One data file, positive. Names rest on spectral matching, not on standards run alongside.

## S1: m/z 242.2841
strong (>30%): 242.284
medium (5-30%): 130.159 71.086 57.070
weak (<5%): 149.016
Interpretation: The ion is C16H36N+. Class: Organonitrogen compounds. Confidence 1.00. RT 2.4 min.
Peak assignments: 57.070 = C4H9+ loss of C12H27N; 71.086 = C5H11+ loss of C11H25N; 130.159 = C8H20N+ loss of C8H16; 242.284 = precursor

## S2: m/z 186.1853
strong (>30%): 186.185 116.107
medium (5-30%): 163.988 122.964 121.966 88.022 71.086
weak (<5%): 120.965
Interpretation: C11H24NO+; most likely C11H23NO as [M+H]+. No structure assigned. Confidence 0.98. RT 2.5 min.
Peak assignments: 71.086 = C5H11+ loss of C6H13NO; 116.107 = C6H14NO+ loss of C5H10; 186.185 = precursor
Candidates for C11H23NO [M+H]+, with the chance of each: CCC(C)CNC(=O)C(C)C(C)C (in silico), p=10%; N-[(2S)-2-methylbutyl]hexanamide, CCCCCC(=O)NCC(C)CC, p=6%; 3-methyl-N-(2-methylbutyl)pentanamide, CCC(C)CNC(=O)CC(C)CC, p=6%; N-pentylhexanamide, CCCCCNC(=O)CCCCC, p=4%; not listed, p=74%

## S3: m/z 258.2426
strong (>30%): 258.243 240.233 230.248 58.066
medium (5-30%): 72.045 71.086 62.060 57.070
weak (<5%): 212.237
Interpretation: C15H32NO2+; most likely C15H31NO2 as [M+H]+. No structure assigned. Class: Carboxylic acids and derivatives. Confidence 0.92. RT 2.6 min.
Peak assignments: 57.070 = C4H9+; 58.066 = C3H8N+; 62.060 = C2H8NO+ loss of C13H24O; 71.086 = C5H11+ loss of C10H21NO2; 72.045 = C3H6NO+ loss of C12H26O; 230.248 = C14H32NO+ loss of CO; 240.233 = C15H30NO+ loss of H2O; 258.243 = precursor
Candidates for C15H31NO2 [M+H]+, with the chance of each: CCCCCCCCCCCCN(C=O)CCO (in silico), p=20%; not listed, p=80%

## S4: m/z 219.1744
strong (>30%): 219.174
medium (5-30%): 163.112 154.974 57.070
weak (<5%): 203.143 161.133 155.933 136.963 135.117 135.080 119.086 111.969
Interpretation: C15H23O+; most likely C15H22O as [M+H]+. No structure assigned. Confidence 0.91. RT 2.6 min.
Peak assignments: 57.070 = C4H9+ loss of C11H14O; 119.086 = C9H11+ loss of C6H12O; 135.080 = C9H11O+ loss of C6H12; 135.117 = C10H15+ loss of C5H8O; 161.133 = C12H17+ loss of C3H6O; 163.112 = C11H15O+ loss of C4H8; 203.143 = C14H19O+ loss of CH4; 219.174 = precursor
Candidates, with the chance of each: 3,5-Di-tert-butylbenzaldehyde, CC(C)(C)c1cc(C=O)cc(C(C)(C)C)c1 as [M+H]+, p=35%; 3,5-Di-tert-butyl-4-hydroxybenzyl alcohol, CC(C)(C)c1cc(CO)cc(C(C)(C)C)c1O as [M+H-H2O]+, p=8%; not listed, p=57%

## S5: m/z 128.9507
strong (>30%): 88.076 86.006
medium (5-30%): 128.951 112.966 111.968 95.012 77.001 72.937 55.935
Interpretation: No confident match or formula. RT 2.7 min.

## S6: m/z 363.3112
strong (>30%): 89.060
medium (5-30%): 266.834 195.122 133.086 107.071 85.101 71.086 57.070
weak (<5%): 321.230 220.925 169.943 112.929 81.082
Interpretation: Formula C20H42O5, ion [M+H]+. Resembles 3,6,9,12-Tetraoxatetracosan-1-ol (CCCCCCCCCCCCOCCOCCOCCOCCO) but not peak for peak; possibly an isomer. The spectrum does not place double bonds or branches. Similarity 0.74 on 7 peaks. RT 2.7 min.
Peak assignments: 57.070 = C4H9+; 71.086 = C5H11+; 85.101 = C6H13+; 107.071 = C4H11O3+

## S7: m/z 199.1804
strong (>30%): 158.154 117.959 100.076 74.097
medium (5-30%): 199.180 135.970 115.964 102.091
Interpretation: The ion is C11H23N2O+. Class: Organic carbonic acids and derivatives. Confidence 0.99. RT 2.7 min.
Peak assignments: 74.097 = C4H12N+ loss of C7H11NO; 100.076 = C5H10NO+ loss of C6H13N; 102.091 = C5H12NO+ loss of C6H11N; 158.154 = C9H20NO+ loss of C2H3N; 199.180 = precursor

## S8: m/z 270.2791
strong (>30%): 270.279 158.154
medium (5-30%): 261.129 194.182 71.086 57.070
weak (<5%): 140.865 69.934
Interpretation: C17H36NO+; most likely C17H35NO as [M+H]+. No structure assigned. Confidence 0.96. RT 2.8 min.
Peak assignments: 57.070 = C4H9+; 71.086 = C5H11+ loss of C12H25NO; 158.154 = C9H20NO+ loss of C8H16; 270.279 = precursor
Candidates for C17H35NO [M+H]+, with the chance of each: N,N-bis(2-ethylhexyl)formamide, CCCCC(CC)CN(C=O)CC(CC)CCCC, p=18%; N,N-dioctylformamide, CCCCCCCCN(C=O)CCCCCCCC, p=6%; N-octylnonanamide, CCCCCCCCNC(=O)CCCCCCCC, p=4%; not listed, p=72%

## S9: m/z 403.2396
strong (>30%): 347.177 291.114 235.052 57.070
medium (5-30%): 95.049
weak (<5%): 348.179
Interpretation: C24H36O3P+; most likely C24H35O3P as [M+H]+. No structure assigned. Class: Benzene and substituted derivatives. Confidence 0.97. RT 3.0 min.
Peak assignments: 57.070 = C4H9+; 235.052 = C12H12O3P+ loss of C12H24; 347.177 = C20H28O3P+ loss of C4H8
Candidates for C24H35O3P [M+H]+, with the chance of each: CC(C)(C)c1ccc(OP(O)Oc2ccc(C(C)(C)C)cc2C(C)(C)C)cc1, p=12%; CC(C)(C)c1ccc(OP(O)Oc2ccccc2C(C)(C)C)c(C(C)(C)C)c1, p=9%; CCCCOP(Oc1ccc(C(C)(C)C)cc1)Oc1ccc(C(C)(C)C)cc1 (in silico), p=4%; not listed, p=75%

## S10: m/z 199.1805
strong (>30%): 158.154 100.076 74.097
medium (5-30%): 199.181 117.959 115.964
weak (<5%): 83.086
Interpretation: The ion is C11H23N2O+. Confidence 1.00. RT 3.2 min.
Peak assignments: 74.097 = C4H12N+ loss of C7H11NO; 83.086 = C6H11+ loss of C5H12N2O; 100.076 = C5H10NO+ loss of C6H13N; 158.154 = C9H20NO+ loss of C2H3N; 199.181 = precursor

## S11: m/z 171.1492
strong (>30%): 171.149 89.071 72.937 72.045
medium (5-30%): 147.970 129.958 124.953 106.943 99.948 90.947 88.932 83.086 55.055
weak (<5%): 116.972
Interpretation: C9H19N2O+; most likely C9H18N2O as [M+H]+. No structure assigned. Confidence 0.96. RT 3.9 min.
Peak assignments: 55.055 = C4H7+ loss of C5H12N2O; 72.045 = C3H6NO+ loss of C6H13N; 83.086 = C6H11+ loss of C3H8N2O; 89.071 = C3H9N2O+ loss of C6H10; 171.149 = precursor
Candidates for C9H18N2O [M+H]+, with the chance of each: 3-Cyclohexyl-1,1-dimethylurea, CN(C)C(=O)NC1CCCCC1, p=29%; not listed, p=71%

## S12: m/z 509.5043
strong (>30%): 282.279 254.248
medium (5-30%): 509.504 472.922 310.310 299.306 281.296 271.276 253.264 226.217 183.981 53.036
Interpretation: C32H65N2O2+; most likely C32H64N2O2 as [M+H]+. No structure assigned. Class: Fatty Acyls. Confidence 0.93. RT 4.4 min.
Peak assignments: 226.217 = C14H28NO+; 253.264 = C16H33N2+; 254.248 = C16H32NO+; 271.276 = C16H35N2O+; 281.296 = C18H37N2+; 299.306 = C18H39N2O+; 509.504 = precursor
Candidates for C32H64N2O2 [M+H]+, with the chance of each: N-[2-(tetradecanoylamino)ethyl]hexadecanamide, CCCCCCCCCCCCCCCC(=O)NCCNC(=O)CCCCCCCCCCCCC, p=50%; not listed, p=50%

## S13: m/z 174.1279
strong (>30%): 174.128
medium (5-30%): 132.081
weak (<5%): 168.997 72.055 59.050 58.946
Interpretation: C12H16N+; most likely C12H15N as [M+H]+. No structure assigned. Confidence 0.90. RT 5.1 min.
Peak assignments: 132.081 = C9H10N+ loss of C3H6; 174.128 = precursor

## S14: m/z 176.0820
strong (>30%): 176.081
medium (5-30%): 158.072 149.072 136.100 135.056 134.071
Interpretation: C9H10N3O+; most likely C9H9N3O as [M+H]+. No structure assigned. Confidence 0.92. RT 5.2 min.
Peak assignments: 134.071 = C7H8N3+ loss of C2H2O; 135.056 = C7H7N2O+ loss of C2H3N; 149.072 = C8H9N2O+ loss of HCN; 158.072 = C9H8N3+ loss of H2O; 176.081 = precursor
Candidates for C9H9N3O [M+H]+, with the chance of each: N-[3-(cyanomethyl)-2-pyridinyl]acetamide, CC(=O)Nc1ncccc1CC#N, p=8%; 1-(6-methylpyrrolo[3,4-d]pyrimidin-7-yl)ethanone, CC(=O)c1c2ncncc2cn1C, p=3%; not listed, p=89%

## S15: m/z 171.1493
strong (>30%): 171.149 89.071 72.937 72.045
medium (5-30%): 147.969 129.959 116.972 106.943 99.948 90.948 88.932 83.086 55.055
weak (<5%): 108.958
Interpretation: C9H19N2O+; most likely C9H18N2O as [M+H]+. No structure assigned. Confidence 0.97. RT 5.2 min.
Peak assignments: 55.055 = C4H7+ loss of C5H12N2O; 72.045 = C3H6NO+ loss of C6H13N; 83.086 = C6H11+ loss of C3H8N2O; 89.071 = C3H9N2O+ loss of C6H10; 171.149 = precursor
Candidates for C9H18N2O [M+H]+, with the chance of each: 3-Cyclohexyl-1,1-dimethylurea, CN(C)C(=O)NC1CCCCC1, p=29%; not listed, p=71%

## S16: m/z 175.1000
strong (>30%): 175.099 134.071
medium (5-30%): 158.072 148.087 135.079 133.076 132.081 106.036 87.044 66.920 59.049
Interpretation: The ion is C9H11N4+. Confidence 0.91. RT 5.3 min.
Peak assignments: 133.076 = C8H9N2+ loss of CH2N2; 134.071 = C7H8N3+ loss of C2H3N; 135.079 = C7H9N3+•; 148.087 = C8H10N3+ loss of HCN; 158.072 = C9H8N3+ loss of NH3; 175.099 = precursor

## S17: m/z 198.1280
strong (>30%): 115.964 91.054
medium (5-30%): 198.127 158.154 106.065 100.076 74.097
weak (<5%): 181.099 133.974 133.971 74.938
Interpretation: The ion is C14H16N+. Class: Benzene and substituted derivatives. Confidence 0.97. RT 5.4 min.
Peak assignments: 91.054 = C7H7+ loss of C7H9N; 106.065 = C7H8N+ loss of C7H8; 198.127 = precursor

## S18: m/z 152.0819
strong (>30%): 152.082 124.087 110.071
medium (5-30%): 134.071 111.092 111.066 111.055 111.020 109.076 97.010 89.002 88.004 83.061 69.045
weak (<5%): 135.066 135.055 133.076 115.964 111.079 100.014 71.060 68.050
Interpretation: The ion is C7H10N3O+. Confidence 1.00. RT 5.6 min.
Peak assignments: 68.050 = C4H6N+ loss of C3H4N2O; 69.045 = C3H5N2+ loss of C4H5NO; 71.060 = C3H7N2+ loss of C4H3NO; 83.061 = C4H7N2+ loss of C3H3NO; 109.076 = C6H9N2+ loss of HNCO; 110.071 = C5H8N3+ loss of C2H2O; 111.055 = C5H7N2O+ loss of C2H3N; 124.087 = C6H10N3+ loss of CO; 134.071 = C7H8N3+ loss of H2O; 135.055 = C7H7N2O+ loss of NH3; 152.082 = precursor
Candidates for C7H11N3O2 [M+H-H2O]+, with the chance of each: 3-amino-4-(1H-imidazol-5-yl)butanoic acid, NC(CC(=O)O)Cc1cnc[nH]1, p=30%; 1-Methyl-L-histidine, Cn1cnc(CC(N)C(=O)O)c1, p=4%; not listed, p=66%

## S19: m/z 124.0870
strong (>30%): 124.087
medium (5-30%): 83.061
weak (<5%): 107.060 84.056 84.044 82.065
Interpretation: The ion is C6H10N3+. Confidence 1.00. RT 5.7 min.
Peak assignments: 82.065 = C5H8N+ loss of CH2N2; 83.061 = C4H7N2+ loss of C2H3N; 84.056 = C3H6N3+ loss of C3H4; 107.060 = C6H7N2+ loss of NH3; 124.087 = precursor

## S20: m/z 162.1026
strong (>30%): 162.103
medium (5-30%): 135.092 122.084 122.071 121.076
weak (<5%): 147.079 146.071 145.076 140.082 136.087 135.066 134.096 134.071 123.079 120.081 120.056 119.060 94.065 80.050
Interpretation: The ion is C9H12N3+. Confidence 1.00. RT 5.7 min.
Peak assignments: 80.050 = C5H6N+ loss of C4H6N2; 94.065 = C6H8N+ loss of C3H4N2; 119.060 = C7H7N2+ loss of C2H5N; 120.056 = C6H6N3+ loss of C3H6; 120.081 = C8H10N+ loss of CH2N2; 121.076 = C7H9N2+ loss of C2H3N; 122.071 = C6H8N3+ loss of C3H4; 122.084 = C7H10N2+•; 123.079 = C6H9N3+•; 134.071 = C7H8N3+ loss of C2H4; 135.092 = C8H11N2+ loss of HCN; 136.087 = C7H10N3+ loss of C2H2; 145.076 = C9H9N2+ loss of NH3; 146.071 = C8H8N3+ loss of CH4; 162.103 = precursor

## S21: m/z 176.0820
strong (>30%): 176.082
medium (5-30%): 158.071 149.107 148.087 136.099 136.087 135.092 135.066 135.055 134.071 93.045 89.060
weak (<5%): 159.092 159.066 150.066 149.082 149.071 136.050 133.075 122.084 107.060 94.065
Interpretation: The ion is C9H10N3O+. Confidence 0.99. RT 5.7 min.
Peak assignments: 93.045 = C5H5N2+ loss of C4H5NO; 94.065 = C6H8N+ loss of C3H2N2O; 107.060 = C6H7N2+ loss of C3H3NO; 122.084 = C7H10N2+•; 134.071 = C7H8N3+ loss of C2H2O; 135.055 = C7H7N2O+ loss of C2H3N; 136.050 = C6H6N3O+ loss of C3H4; 148.087 = C8H10N3+ loss of CO; 150.066 = C7H8N3O+ loss of C2H2; 158.071 = C9H8N3+ loss of H2O; 176.082 = precursor

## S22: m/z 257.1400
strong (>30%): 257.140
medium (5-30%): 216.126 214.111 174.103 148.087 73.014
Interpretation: Formula C14H16N4O ([M+H]+), rings plus double bonds: 9. No structure assigned. RT 5.8 min.
Peak assignments: 148.087 = C8H10N3+ loss of C6H7NO; 174.103 = C10H12N3+ loss of C4H5NO; 214.111 = C13H14N2O+•; 216.126 = C13H16N2O+•; 257.140 = precursor

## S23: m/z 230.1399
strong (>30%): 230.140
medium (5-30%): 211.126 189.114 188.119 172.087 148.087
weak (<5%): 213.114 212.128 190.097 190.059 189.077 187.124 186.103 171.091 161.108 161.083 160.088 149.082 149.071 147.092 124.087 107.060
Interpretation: The ion is C12H16N5+. Class: Diazines. Confidence 0.99. RT 5.8 min.
Peak assignments: 107.060 = C6H7N2+ loss of C6H9N3; 124.087 = C6H10N3+ loss of C6H6N2; 147.092 = C9H11N2+ loss of C3H5N3; 148.087 = C8H10N3+ loss of C4H6N2; 149.082 = C7H9N4+ loss of C5H7N; 160.088 = C9H10N3+ loss of C3H6N2; 161.083 = C8H9N4+ loss of C4H7N; 161.108 = C10H13N2+ loss of C2H3N3; 172.087 = C10H10N3+ loss of C2H6N2; 186.103 = C11H12N3+ loss of CH4N2; 188.119 = C11H14N3+ loss of CH2N2; 189.114 = C10H13N4+ loss of C2H3N; 213.114 = C12H13N4+ loss of NH3; 230.140 = precursor

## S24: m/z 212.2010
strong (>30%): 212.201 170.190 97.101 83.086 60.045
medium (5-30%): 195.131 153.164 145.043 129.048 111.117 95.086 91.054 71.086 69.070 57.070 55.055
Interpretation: The ion is C13H26NO+. Confidence 1.00. RT 5.8 min.
Peak assignments: 55.055 = C4H7+ loss of C9H19NO; 57.070 = C4H9+ loss of C9H17NO; 60.045 = C2H6NO+ loss of C11H20; 69.070 = C5H9+ loss of C8H17NO; 71.086 = C5H11+ loss of C8H15NO; 83.086 = C6H11+ loss of C7H15NO; 91.054 = C7H7+ loss of C6H19NO; 95.086 = C7H11+ loss of C6H15NO; 97.101 = C7H13+ loss of C6H13NO; 111.117 = C8H15+ loss of C5H11NO; 153.164 = C11H21+ loss of C2H5NO; 170.190 = C11H24N+ loss of C2H2O; 212.201 = precursor

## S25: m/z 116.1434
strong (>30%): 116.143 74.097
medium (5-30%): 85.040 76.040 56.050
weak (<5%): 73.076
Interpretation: C7H18N+; most likely C7H17N as [M+H]+. No structure assigned. Class: Organonitrogen compounds. Confidence 0.96. RT 5.8 min.
Peak assignments: 74.097 = C4H12N+ loss of C3H6; 116.143 = precursor

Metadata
Instrument: Q Exactive
Study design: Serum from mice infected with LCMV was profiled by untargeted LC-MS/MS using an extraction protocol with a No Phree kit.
Run type: blank
Method: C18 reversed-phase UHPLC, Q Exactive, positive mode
Project: Lab Serum Samples - No Phree Kit 020520
